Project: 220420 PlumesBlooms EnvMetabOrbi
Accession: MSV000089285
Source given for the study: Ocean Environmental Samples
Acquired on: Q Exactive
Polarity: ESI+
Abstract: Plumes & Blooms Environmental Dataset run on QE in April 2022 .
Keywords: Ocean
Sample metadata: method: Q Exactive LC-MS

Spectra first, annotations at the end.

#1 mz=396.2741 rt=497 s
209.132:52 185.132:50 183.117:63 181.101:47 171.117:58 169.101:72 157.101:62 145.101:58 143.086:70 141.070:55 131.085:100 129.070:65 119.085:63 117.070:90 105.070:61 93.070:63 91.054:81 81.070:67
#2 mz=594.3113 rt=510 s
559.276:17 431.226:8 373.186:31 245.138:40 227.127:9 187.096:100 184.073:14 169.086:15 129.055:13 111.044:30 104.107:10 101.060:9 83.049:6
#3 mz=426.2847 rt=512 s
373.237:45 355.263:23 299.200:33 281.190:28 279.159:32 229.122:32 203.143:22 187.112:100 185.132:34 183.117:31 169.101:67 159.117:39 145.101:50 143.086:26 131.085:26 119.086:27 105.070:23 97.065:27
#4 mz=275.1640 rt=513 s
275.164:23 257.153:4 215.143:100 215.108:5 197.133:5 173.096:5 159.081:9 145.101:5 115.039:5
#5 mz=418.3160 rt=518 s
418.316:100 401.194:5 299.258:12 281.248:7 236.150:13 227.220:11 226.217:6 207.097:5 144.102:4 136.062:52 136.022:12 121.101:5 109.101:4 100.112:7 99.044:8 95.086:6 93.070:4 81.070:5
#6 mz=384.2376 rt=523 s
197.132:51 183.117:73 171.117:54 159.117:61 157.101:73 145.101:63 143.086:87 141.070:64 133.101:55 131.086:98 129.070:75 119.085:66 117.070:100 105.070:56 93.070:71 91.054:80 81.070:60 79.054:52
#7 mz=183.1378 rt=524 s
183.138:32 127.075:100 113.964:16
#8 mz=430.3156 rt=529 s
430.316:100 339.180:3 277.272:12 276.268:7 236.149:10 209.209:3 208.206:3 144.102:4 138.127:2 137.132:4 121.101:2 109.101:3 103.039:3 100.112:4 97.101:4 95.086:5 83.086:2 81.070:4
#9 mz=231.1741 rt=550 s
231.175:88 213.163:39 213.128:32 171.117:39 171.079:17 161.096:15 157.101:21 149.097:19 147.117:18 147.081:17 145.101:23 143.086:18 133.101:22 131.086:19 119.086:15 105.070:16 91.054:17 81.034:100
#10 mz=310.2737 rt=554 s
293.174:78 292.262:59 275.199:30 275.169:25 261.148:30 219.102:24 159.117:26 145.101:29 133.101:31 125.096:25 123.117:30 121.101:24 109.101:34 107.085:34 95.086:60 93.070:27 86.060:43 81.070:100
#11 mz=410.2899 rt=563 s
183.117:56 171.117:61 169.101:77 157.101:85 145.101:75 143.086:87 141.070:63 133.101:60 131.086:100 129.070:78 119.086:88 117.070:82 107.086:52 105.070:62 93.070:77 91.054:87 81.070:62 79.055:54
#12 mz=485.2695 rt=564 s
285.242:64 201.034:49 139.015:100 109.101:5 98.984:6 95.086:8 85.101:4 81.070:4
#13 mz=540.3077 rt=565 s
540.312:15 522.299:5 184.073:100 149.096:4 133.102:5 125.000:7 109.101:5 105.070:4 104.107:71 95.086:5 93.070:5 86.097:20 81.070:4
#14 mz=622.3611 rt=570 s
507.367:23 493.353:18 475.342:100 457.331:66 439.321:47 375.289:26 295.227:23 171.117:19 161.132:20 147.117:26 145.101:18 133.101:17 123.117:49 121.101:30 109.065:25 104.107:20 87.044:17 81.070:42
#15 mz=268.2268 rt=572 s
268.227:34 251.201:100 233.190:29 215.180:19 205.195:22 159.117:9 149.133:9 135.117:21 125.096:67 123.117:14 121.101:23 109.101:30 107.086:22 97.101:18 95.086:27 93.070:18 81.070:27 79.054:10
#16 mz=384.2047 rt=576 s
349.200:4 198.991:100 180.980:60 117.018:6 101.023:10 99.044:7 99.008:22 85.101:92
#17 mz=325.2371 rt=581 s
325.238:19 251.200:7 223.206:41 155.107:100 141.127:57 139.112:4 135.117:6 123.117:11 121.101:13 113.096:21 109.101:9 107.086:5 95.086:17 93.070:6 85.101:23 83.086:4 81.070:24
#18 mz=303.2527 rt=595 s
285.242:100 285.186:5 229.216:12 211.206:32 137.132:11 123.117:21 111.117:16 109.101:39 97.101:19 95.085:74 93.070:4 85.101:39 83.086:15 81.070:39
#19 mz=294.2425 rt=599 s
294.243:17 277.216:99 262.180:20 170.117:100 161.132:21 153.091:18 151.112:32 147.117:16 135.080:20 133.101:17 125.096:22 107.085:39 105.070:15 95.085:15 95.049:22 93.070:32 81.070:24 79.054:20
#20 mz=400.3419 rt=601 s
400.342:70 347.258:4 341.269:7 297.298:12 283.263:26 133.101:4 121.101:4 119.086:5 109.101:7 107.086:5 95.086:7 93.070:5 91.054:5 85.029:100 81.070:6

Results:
1 (396.2741): Ion formula C22H38NO5+; adduct and structure open.
Annotated peaks: 209.132 C16H17+; 185.132 C14H17+; 183.117 C14H15+; 181.101 C14H13+; 171.117 C13H15+; 169.101 C13H13+; 157.101 C12H13+; 145.101 C11H13+; 143.086 C11H11+; 141.070 C11H9+; 131.085 C10H11+; 129.070 C10H9+; 119.085 C9H11+; 117.070 C9H9+; 105.070 C8H9+; 93.070 C7H9+; 91.054 C7H7+; 81.070 C6H9+
2 (594.3113): C27H48NO13+; most likely C27H44O13 as [M+NH4]+. No structure assigned. Likely class: Carboxylic acids and derivatives.
Annotated peaks: 559.276 C27H43O12+; 431.226 C21H35O9+; 373.186 C18H29O8+; 245.138 C12H21O5+; 227.127 C12H19O4+; 187.096 C9H15O4+; 184.073 C9H12O4+•; 169.086 C9H13O3+; 129.055 C6H9O3+; 111.044 C6H7O2+; 101.060 C5H9O2+; 83.049 C5H7O+
3 (426.2847): C23H40NO6+; most likely C23H36O6 as [M+NH4]+. No structure assigned.
Annotated peaks: 373.237 C23H33O4+; 299.200 C20H27O2+; 281.190 C20H25O+; 279.159 C16H23O4+; 229.122 C15H17O2+; 203.143 C14H19O+; 187.112 C13H15O+; 185.132 C14H17+; 183.117 C14H15+; 169.101 C13H13+; 159.117 C12H15+; 145.101 C11H13+; 143.086 C11H11+; 131.085 C10H11+; 119.086 C9H11+; 105.070 C8H9+; 97.065 C6H9O+
4 (275.1640): Ion formula C17H23O3+; adduct and structure open.
Annotated peaks: 275.164 C17H23O3+ precursor; 257.153 C17H21O2+; 215.143 C15H19O+; 215.108 C14H15O2+; 197.133 C15H17+; 173.096 C12H13O+; 159.081 C11H11O+; 145.101 C11H13+; 115.039 C5H7O3+
5 (418.3160): lyso-DGTS or lyso-DGTA betaine lipid; LDGTS 12:0; C22H43NO6; [M+H]+.
Annotated peaks: 418.316 C22H44NO6+ precursor; 299.258 C18H35O3+; 281.248 C18H33O2+; 236.150 C10H22NO5+; 226.217 C14H28NO+; 144.102 C7H14NO2+; 121.101 C9H13+; 109.101 C8H13+; 100.112 C6H14N+; 99.044 C5H7O2+; 95.086 C7H11+; 93.070 C7H9+; 81.070 C6H9+
6 (384.2376): C20H34NO6+; most likely C20H30O6 as [M+NH4]+. No structure assigned.
Annotated peaks: 197.132 C15H17+; 183.117 C14H15+; 171.117 C13H15+; 159.117 C12H15+; 157.101 C12H13+; 145.101 C11H13+; 143.086 C11H11+; 141.070 C11H9+; 133.101 C10H13+; 131.086 C10H11+; 129.070 C10H9+; 119.085 C9H11+; 117.070 C9H9+; 105.070 C8H9+; 93.070 C7H9+; 91.054 C7H7+; 81.070 C6H9+; 79.054 C6H7+
7 (183.1378): C11H19O2+; most likely C11H18O2 as [M+H]+. No structure assigned.
Annotated peaks: 183.138 C11H19O2+ precursor; 127.075 C7H11O2+
8 (430.3156): Lipid: LDGTS 13:1 (C23H43NO6, [M+H]+).
Annotated peaks: 430.316 C23H44NO6+ precursor; 276.268 C19H34N+; 236.149 C10H22NO5+; 208.206 C14H26N+; 144.102 C7H14NO2+; 138.127 C9H16N+; 137.132 C10H17+; 121.101 C9H13+; 109.101 C8H13+; 103.039 C4H7O3+; 100.112 C6H14N+; 97.101 C7H13+; 95.086 C7H11+; 83.086 C6H11+; 81.070 C6H9+
9 (231.1741): Ion formula C16H23O+; adduct and structure open.
Annotated peaks: 231.175 C16H23O+ precursor; 213.163 C16H21+; 171.117 C13H15+; 161.096 C11H13O+; 157.101 C12H13+; 149.097 C10H13O+; 147.117 C11H15+; 147.081 C10H11O+; 145.101 C11H13+; 143.086 C11H11+; 133.101 C10H13+; 131.086 C10H11+; 119.086 C9H11+; 105.070 C8H9+; 91.054 C7H7+; 81.034 C5H5O+
10 (310.2737): Ion formula C19H36NO2+; adduct and structure open.
Annotated peaks: 159.117 C12H15+; 145.101 C11H13+; 133.101 C10H13+; 125.096 C8H13O+; 123.117 C9H15+; 121.101 C9H13+; 109.101 C8H13+; 107.085 C8H11+; 95.086 C7H11+; 93.070 C7H9+; 81.070 C6H9+
11 (410.2899): Ion formula C23H40NO5+; adduct and structure open.
Annotated peaks: 183.117 C14H15+; 171.117 C13H15+; 169.101 C13H13+; 157.101 C12H13+; 145.101 C11H13+; 143.086 C11H11+; 141.070 C11H9+; 133.101 C10H13+; 131.086 C10H11+; 129.070 C10H9+; 119.086 C9H11+; 117.070 C9H9+; 107.086 C8H11+; 105.070 C8H9+; 93.070 C7H9+; 91.054 C7H7+; 81.070 C6H9+; 79.055 C6H7+
12 (485.2695): No annotation.
13 (540.3077): Lipid: LPC 20:6 (C28H46NO7P, [M+H]+).
Annotated peaks: 540.312 C28H47NO7P+ precursor; 184.073 C5H15NO4P+; 149.096 C10H13O+; 133.102 C10H13+; 125.000 C2H6O4P+; 109.101 C8H13+; 105.070 C8H9+; 104.107 C5H14NO+; 95.086 C7H11+; 93.070 C7H9+; 86.097 C5H12N+; 81.070 C6H9+
14 (622.3611): Ion formula C30H56NO10S+; adduct and structure open.
Annotated peaks: 493.353 C29H49O6+; 475.342 C29H47O5+; 457.331 C29H45O4+; 439.321 C29H43O3+; 375.289 C24H39O3+; 295.227 C18H31O3+; 171.117 C13H15+; 161.132 C12H17+; 147.117 C11H15+; 145.101 C11H13+; 133.101 C10H13+; 123.117 C9H15+; 121.101 C9H13+; 109.065 C7H9O+; 87.044 C4H7O2+; 81.070 C6H9+
15 (268.2268): Ion formula C16H30NO2+; adduct and structure open.
Annotated peaks: 268.227 C16H30NO2+ precursor; 251.201 C16H27O2+; 233.190 C16H25O+; 215.180 C16H23+; 205.195 C15H25+; 149.133 C11H17+; 135.117 C10H15+; 125.096 C8H13O+; 123.117 C9H15+; 121.101 C9H13+; 109.101 C8H13+; 107.086 C8H11+; 97.101 C7H13+; 95.086 C7H11+; 93.070 C7H9+; 81.070 C6H9+; 79.054 C6H7+
16 (384.2047): C16H34NO7S+; most likely C16H30O7S as [M+NH4]+. No structure assigned. Likely class: Fatty Acyls.
Annotated peaks: 198.991 C4H7O7S+; 180.980 C4H5O6S+; 117.018 C4H5O4+; 101.023 C4H5O3+; 99.044 C5H7O2+; 99.008 C4H3O3+; 85.101 C6H13+
Candidates for C16H30O7S [M+NH4]+, with the chance of each: 6% 1,4-di(hexan-2-yloxy)-1,4-dioxobutane-2-sulfonic acid, CCCCC(C)OC(=O)CC(C(=O)OC(C)CCCC)S(=O)(=O)O; 5% CC(C)CC(C)OC(=O)CC(C(=O)OC(C)CC(C)C)S(=O)(=O)O; 4% 1,4-bis(2-ethylbutoxy)-1,4-dioxobutane-2-sulfonic acid, CCC(CC)COC(=O)CC(C(=O)OCC(CC)CC)S(=O)(=O)O; 3% 1,4-dihexoxy-1,4-dioxobutane-2-sulfonic acid, CCCCCCOC(=O)CC(C(=O)OCCCCCC)S(=O)(=O)O; 3% CC(OC(=O)CC(C(=O)OC(C)C(C)(C)C)S(=O)(=O)O)C(C)(C)C; 79% not listed
17 (325.2371): Tentative composition C19H33O4+.
Annotated peaks: 325.238 C19H33O4+ precursor; 251.200 C16H27O2+; 223.206 C15H27O+; 155.107 C9H15O2+; 141.127 C9H17O+; 139.112 C9H15O+; 135.117 C10H15+; 123.117 C9H15+; 121.101 C9H13+; 113.096 C7H13O+; 109.101 C8H13+; 107.086 C8H11+; 95.086 C7H11+; 93.070 C7H9+; 85.101 C6H13+; 83.086 C6H11+; 81.070 C6H9+
18 (303.2527): Tentative: MG 14:0 (C17H34O4, [M+H]+).
Annotated peaks: 285.242 C17H33O3+; 229.216 C14H29O2+; 211.206 C14H27O+; 137.132 C10H17+; 123.117 C9H15+; 111.117 C8H15+; 109.101 C8H13+; 97.101 C7H13+; 95.085 C7H11+; 85.101 C6H13+; 83.086 C6H11+; 81.070 C6H9+
19 (294.2425): Ion formula C18H32NO2+; adduct and structure open.
Annotated peaks: 294.243 C18H32NO2+ precursor; 277.216 C18H29O2+; 170.117 C9H16NO2+; 161.132 C12H17+; 153.091 C9H13O2+; 151.112 C10H15O+; 147.117 C11H15+; 135.080 C9H11O+; 133.101 C10H13+; 125.096 C8H13O+; 107.085 C8H11+; 105.070 C8H9+; 95.085 C7H11+; 95.049 C6H7O+; 93.070 C7H9+; 81.070 C6H9+; 79.054 C6H7+
20 (400.3419): Lipid: CAR 16:0 (C23H45NO4, [M+H]+).
Annotated peaks: 400.342 C23H46NO4+ precursor; 341.269 C20H37O4+; 283.263 C18H35O2+; 133.101 C10H13+; 121.101 C9H13+; 119.086 C9H11+; 109.101 C8H13+; 107.086 C8H11+; 95.086 C7H11+; 93.070 C7H9+; 91.054 C7H7+; 85.029 C4H5O2+; 81.070 C6H9+
